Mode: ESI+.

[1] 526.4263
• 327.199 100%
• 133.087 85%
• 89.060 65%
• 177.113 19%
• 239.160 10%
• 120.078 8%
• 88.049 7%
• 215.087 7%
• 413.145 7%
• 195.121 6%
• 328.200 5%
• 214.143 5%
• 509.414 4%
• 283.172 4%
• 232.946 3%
Ion C27H60NO8+, likely [M+NH4]+ of C27H56O8; structure open. Eluted at 4.4 min.
Possible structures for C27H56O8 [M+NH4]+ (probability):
  0.19 CCCCCCCCCCCCCOCCOCCOCCOCCOCCOCCOCCO
  0.10 CCCCCCCCCCCC(C)OCCOCCOCCOCCOCCOCCOCCO (in silico)
  0.71 not listed
Peak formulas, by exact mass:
  195.121 C8H19O5+
  214.143 C11H20NO3+
  327.199 C14H31O8+

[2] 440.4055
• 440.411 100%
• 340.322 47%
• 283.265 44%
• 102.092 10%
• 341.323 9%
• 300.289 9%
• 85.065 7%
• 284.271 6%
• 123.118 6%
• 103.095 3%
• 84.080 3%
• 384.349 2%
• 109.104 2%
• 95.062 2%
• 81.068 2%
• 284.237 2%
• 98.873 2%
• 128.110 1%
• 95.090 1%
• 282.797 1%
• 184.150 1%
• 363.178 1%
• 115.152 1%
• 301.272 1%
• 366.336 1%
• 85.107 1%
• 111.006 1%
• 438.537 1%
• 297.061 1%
Ion C27H54NO3+, likely [M+H]+ of C27H53NO3; structure open. Eluted at 4.1 min.
Possible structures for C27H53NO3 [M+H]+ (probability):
  0.20 CCCCCCCCCCCCCCCC(=O)OCCN1C(C)(C)CC(O)CC1(C)C (in silico)
  0.80 not listed
Peak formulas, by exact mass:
  84.080 C5H10N+
  85.065 C5H9O+
  102.092 C5H12NO+
  123.118 C9H15+
  283.265 C18H35O2+
  300.289 C18H38NO2+
  340.322 C21H42NO2+
  384.349 C23H46NO3+
  440.411 C27H54NO3+ (precursor)

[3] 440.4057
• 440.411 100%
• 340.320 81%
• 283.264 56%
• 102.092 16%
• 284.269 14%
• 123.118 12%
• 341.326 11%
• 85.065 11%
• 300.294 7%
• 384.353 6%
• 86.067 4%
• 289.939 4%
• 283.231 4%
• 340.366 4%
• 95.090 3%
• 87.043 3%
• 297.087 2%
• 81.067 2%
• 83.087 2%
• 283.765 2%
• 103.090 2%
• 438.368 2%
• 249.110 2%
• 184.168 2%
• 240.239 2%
Ion C27H54NO3+, likely [M+H]+ of C27H53NO3; structure open. Eluted at 4.1 min.
Possible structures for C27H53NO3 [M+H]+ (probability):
  0.21 CCCCCCCCCCCCCCCC(=O)OCCN1C(C)(C)CC(O)CC1(C)C (in silico)
  0.79 not listed
Peak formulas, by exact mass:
  85.065 C5H9O+
  102.092 C5H12NO+
  123.118 C9H15+
  283.264 C18H35O2+
  340.320 C21H42NO2+
  440.411 C27H54NO3+ (precursor)

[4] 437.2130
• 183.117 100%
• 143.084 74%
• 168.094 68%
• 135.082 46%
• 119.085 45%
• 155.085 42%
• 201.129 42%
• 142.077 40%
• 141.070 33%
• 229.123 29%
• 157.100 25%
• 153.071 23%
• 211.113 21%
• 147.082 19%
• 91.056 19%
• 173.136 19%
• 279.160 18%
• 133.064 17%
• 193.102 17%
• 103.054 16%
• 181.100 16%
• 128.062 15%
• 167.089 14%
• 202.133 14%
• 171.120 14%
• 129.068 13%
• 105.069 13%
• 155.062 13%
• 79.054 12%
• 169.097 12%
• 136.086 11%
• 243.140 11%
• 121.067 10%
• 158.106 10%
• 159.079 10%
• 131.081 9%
Ion C23H33O8+, likely [M+H]+ of C23H32O8; structure open. Class: Prenol lipids. Eluted at 3.3 min.
Possible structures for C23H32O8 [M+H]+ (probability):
  0.30 C=CC1(C)CC(OC(=O)C(C)=CCOC(C)=O)C(C(=C)C(=O)OC)C(O)C1C(=C)CO
  0.06 C=CC1(C)CC(OC(=O)C(=CC)COC(C)=O)C(C(=C)C(=O)OC)C(O)C1C(=C)CO (in silico)
  0.64 not listed
Peak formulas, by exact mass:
  79.054 C6H7+
  91.056 C7H7+
  103.054 C8H7+
  105.069 C8H9+
  119.085 C9H11+
  133.064 C9H9O+
  135.082 C9H11O+
  141.070 C11H9+
  143.084 C11H11+
  147.082 C10H11O+
  153.071 C12H9+
  155.085 C12H11+
  157.100 C12H13+
  159.079 C11H11O+
  181.100 C14H13+
  183.117 C14H15+
  193.102 C15H13+
  201.129 C14H17O+
  211.113 C15H15O+
  229.123 C15H17O2+
  243.140 C16H19O2+
  279.160 C16H23O4+

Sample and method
Acquired on: Maxis II HD Bruker q-TOF
Run type: standard
Material: 1-(3-ethyl-2,4-dihydroxy-6-methoxyphenyl)butan-1-one
Study: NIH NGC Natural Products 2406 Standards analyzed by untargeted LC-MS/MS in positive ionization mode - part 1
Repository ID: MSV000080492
